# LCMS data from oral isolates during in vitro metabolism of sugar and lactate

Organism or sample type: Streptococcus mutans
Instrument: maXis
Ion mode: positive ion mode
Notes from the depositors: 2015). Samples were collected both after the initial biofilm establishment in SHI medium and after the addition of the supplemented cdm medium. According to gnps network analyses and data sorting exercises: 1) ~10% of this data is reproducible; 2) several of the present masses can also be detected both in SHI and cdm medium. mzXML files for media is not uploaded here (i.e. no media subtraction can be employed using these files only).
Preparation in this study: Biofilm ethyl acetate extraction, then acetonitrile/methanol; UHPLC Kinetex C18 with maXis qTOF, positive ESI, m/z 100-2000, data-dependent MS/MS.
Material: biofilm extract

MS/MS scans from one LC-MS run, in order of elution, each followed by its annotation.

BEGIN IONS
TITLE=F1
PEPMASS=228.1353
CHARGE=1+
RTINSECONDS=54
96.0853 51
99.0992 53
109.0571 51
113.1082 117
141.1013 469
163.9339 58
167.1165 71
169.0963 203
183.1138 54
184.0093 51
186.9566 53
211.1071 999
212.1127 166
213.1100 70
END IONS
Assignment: Ion formula probably C10H18N3O3+.
Candidates for C10H17N3O3 [M+H]+, with the chance of each: CC(C)CC1NC(=O)C(CC(N)=O)NC1=O 18% | Cordycedipeptide A, CCC(C)C1NC(=O)C(CC(N)=O)NC1=O 9% | other 73%

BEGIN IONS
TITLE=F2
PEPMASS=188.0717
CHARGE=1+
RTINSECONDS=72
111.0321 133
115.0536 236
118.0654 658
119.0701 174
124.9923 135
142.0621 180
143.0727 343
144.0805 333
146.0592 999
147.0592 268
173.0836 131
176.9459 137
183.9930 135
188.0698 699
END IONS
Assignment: Ion formula C11H10NO2+; adduct and structure open.

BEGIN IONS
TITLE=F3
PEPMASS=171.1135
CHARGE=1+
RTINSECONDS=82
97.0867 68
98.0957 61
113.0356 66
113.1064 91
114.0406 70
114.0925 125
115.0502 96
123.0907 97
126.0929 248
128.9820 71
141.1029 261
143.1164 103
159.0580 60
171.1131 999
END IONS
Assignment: C8H15N2O2+; most likely C8H14N2O2 as [M+H]+. No structure assigned.
Candidates for C8H14N2O2 [M+H]+, with the chance of each: Levetiracetam, CCC(C(N)=O)N1CCCC1=O 34% | 2-methyl-5-propan-2-yl-2,5-dihydropyrazine-3,6-diol, CC1N=C(O)C(C(C)C)N=C1O 24% | other 42%

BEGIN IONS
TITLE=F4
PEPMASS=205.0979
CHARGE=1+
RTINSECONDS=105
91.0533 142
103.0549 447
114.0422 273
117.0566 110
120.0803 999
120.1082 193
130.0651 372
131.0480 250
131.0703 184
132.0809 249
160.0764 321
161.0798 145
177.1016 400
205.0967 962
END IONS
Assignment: C11H13N2O2+; most likely C11H12N2O2 as [M+H]+. No structure assigned.
Candidates for C11H12N2O2 [M+H]+, with the chance of each: O=C1CNC(=O)C(Cc2ccccc2)N1 26% | 5-benzyl-1,3-diazinane-4,6-dione, O=C1NCNC(=O)C1Cc1ccccc1 4% | other 70%

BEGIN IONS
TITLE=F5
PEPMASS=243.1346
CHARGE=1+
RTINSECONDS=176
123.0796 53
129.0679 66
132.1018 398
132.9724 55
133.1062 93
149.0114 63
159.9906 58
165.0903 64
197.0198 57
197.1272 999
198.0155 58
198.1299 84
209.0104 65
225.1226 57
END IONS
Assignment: C11H19N2O4+; most likely C11H18N2O4 as [M+H]+. No structure assigned. Likely class: Carboxylic acids and derivatives.
Candidates for C11H18N2O4 [M+H]+, with the chance of each: Pyroglutamylleucine, CC(C)CC(NC(=O)C1CCC(=O)N1)C(=O)O 35% | PyroglutamylIsoleucine, CCC(C)C(NC(=O)C1CCC(=O)N1)C(=O)O 10% | other 55%

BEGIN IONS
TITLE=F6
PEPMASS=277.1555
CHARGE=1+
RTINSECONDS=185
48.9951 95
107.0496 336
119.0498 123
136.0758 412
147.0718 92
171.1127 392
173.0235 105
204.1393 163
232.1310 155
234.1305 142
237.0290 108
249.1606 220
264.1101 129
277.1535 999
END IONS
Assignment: Ion formula C15H21N2O3+; adduct and structure open.
Candidates for C15H20N2O3 [M+H]+, with the chance of each: Cyclo(Tyr-Leu), CC(C)CC1NC(=O)C(Cc2ccc(O)cc2)NC1=O 9% | CCC(C)C1NC(=O)C(Cc2ccc(O)cc2)NC1=O 5% | other 86%

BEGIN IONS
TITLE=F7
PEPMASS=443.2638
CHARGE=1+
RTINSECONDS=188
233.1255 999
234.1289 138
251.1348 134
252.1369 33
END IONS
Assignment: Ion formula C22H36N4NaO4+; adduct and structure open.

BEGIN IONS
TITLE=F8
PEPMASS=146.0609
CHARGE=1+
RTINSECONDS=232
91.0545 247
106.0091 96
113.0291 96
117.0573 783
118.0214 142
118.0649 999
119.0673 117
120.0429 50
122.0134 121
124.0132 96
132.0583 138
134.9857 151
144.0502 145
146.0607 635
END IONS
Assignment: Ion formula C9H8NO+; adduct and structure open.

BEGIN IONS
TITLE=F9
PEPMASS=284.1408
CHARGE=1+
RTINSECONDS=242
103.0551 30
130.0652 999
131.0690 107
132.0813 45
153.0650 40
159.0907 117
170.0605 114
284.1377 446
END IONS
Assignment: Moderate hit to cyclo(L-Trp-L-Pro), O=C1NC(Cc2c[nH]c3ccccc23)C(=O)N2CCCC12; C16H17N3O2 as [M+H]+. The formula is firmer than the structure.

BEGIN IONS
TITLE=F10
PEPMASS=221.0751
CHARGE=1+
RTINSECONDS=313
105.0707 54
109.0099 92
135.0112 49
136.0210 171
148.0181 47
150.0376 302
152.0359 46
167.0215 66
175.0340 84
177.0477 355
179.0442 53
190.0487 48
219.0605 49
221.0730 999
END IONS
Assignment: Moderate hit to 2-(4-Morpholinyl)benzothiazole, c1ccc2sc(N3CCOCC3)nc2c1; C11H12N2OS as [M+H]+. The formula is firmer than the structure.

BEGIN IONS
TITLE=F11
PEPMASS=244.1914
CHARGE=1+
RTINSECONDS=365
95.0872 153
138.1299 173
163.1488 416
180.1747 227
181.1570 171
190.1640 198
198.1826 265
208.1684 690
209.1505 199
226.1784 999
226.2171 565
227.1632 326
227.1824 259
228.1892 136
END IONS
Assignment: Ion formula C13H26NO3+; adduct and structure open.

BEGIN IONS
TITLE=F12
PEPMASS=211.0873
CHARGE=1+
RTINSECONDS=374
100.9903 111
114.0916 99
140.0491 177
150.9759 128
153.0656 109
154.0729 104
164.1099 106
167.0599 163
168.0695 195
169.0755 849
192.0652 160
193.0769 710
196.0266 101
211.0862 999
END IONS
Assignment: C13H11N2O+; most likely C13H10N2O as [M+H]+. No structure assigned.
Candidates for C13H10N2O [M+H]+, with the chance of each: 1-acetyl beta carboline, CC(=O)c1nccc2c1[nH]c1ccccc12 31% | other 69%

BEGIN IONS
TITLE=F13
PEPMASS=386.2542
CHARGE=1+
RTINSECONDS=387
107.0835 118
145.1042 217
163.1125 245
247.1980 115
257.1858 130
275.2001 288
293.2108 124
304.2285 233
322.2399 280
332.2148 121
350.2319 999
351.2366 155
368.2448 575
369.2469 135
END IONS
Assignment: C20H36NO6+; most likely C20H35NO6 as [M+H]+. No structure assigned.

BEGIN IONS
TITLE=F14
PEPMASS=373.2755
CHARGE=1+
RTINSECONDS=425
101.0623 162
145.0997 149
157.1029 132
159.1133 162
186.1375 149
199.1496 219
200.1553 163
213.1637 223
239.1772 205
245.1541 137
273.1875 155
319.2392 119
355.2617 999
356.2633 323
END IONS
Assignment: Ion formula C24H37O3+; adduct and structure open. Likely class: Steroids and steroid derivatives.

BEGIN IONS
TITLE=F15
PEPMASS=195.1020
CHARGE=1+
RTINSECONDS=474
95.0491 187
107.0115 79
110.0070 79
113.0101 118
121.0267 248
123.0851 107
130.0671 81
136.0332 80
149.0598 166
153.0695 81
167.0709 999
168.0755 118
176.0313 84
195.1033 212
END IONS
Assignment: C11H15O3+; most likely C11H14O3 as [M+H]+. No structure assigned.
Candidates for C11H14O3 [M+H]+, with the chance of each: Butyl paraben, CCCCOC(=O)c1ccc(O)cc1 25% | Ethyl 4-ethoxybenzoate, CCOC(=O)c1ccc(OCC)cc1 12% | other 63%

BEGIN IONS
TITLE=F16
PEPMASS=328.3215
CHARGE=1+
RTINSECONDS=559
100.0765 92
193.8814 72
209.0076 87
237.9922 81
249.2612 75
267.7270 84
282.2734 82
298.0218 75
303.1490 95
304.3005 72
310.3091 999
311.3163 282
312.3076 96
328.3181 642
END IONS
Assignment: Ion formula C20H42NO2+; adduct and structure open.

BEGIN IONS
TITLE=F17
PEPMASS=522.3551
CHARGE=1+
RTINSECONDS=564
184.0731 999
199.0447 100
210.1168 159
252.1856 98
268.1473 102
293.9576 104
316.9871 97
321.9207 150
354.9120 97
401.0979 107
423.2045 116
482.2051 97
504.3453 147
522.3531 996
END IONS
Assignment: lysophosphatidylcholine; LPC 18:1; C26H52NO7P; [M+H]+.

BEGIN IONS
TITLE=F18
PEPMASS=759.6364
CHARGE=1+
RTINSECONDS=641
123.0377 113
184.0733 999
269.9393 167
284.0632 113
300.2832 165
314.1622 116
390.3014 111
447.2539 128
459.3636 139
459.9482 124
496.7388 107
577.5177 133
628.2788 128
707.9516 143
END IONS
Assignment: SM 38:1;O2, C43H87N2O6P, [M+H]+; sphingomyelin by its class-specific fragments.

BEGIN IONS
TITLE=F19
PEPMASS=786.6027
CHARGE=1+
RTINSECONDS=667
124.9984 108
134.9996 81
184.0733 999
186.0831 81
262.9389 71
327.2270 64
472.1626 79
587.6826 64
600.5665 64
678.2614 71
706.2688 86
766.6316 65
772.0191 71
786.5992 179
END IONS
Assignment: PC 36:2, C44H84NO8P, [M+H]+; phosphatidylcholine by its class-specific fragments.

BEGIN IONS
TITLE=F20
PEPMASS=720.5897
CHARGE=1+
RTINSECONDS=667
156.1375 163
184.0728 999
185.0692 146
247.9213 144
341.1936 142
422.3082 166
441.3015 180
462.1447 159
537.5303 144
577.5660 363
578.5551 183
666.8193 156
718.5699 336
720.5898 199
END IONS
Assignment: [M+H]+ of PC O-32:0, C40H82NO7P (rule-based lipid annotation).

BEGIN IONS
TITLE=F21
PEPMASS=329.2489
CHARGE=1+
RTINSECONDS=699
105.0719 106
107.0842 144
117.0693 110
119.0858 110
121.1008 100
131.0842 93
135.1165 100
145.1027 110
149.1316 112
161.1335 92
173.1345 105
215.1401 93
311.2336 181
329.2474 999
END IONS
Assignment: Ion formula C22H33O2+; adduct and structure open.

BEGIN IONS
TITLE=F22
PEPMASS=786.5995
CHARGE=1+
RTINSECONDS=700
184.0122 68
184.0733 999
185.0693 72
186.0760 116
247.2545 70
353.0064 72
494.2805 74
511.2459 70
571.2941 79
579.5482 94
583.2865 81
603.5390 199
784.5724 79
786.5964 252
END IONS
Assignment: Fragments are those of a phosphatidylcholine. Mass fits PC 36:2, C44H84NO8P, as [M+H]+. Only the total of carbons and double bonds is known.

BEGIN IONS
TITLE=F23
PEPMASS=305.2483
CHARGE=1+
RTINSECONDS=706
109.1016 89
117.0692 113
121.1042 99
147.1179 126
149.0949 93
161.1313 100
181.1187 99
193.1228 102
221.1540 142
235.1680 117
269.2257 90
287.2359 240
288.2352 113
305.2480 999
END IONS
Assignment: Ion formula C20H33O2+; adduct and structure open.

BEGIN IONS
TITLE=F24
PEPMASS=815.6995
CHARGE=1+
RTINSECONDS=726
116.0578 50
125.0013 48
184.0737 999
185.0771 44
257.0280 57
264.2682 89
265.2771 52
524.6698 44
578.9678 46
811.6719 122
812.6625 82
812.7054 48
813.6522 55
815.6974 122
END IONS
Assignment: Fragments are those of a sphingomyelin. Mass fits SM 42:1;O2, C47H95N2O6P, as [M+H]+. Sum composition; the individual chains are not resolved.

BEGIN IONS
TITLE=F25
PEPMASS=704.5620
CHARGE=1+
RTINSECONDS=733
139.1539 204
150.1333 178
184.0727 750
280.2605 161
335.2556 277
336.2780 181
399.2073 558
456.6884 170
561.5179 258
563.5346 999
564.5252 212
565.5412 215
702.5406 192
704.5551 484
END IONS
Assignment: Lipid: PC O-31:1 (C39H78NO7P, [M+H]+). Sum composition; the individual chains are not resolved.

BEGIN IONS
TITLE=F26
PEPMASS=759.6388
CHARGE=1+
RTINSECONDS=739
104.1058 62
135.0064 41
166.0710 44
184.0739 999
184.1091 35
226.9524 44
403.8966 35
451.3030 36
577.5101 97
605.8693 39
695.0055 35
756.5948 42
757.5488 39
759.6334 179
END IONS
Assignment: Level 3: SM 38:1;O2 | C43H87N2O6P | [M+H]+.

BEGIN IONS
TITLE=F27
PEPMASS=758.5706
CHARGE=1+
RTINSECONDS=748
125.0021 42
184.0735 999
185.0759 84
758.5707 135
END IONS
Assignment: Level 3: PC 34:2 | C42H80NO8P | [M+H]+.

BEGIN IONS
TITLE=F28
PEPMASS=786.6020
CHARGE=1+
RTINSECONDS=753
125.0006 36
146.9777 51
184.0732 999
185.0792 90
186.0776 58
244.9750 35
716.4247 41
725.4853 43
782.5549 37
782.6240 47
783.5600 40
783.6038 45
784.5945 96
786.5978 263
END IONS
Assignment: Ion formula C44H85NO8P+; adduct and structure open.

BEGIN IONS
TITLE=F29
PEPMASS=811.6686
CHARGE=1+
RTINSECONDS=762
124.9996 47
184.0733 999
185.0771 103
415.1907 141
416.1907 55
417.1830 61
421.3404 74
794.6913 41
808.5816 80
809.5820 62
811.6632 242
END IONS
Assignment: sphingomyelin; SM 42:3;O2; C47H91N2O6P; [M+H]+.

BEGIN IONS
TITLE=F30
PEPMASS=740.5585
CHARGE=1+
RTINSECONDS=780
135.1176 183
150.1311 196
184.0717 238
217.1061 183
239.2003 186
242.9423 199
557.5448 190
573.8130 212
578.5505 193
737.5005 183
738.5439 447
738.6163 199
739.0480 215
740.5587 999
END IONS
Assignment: [M+H]+ of PC O-34:4, C42H78NO7P (rule-based lipid annotation).
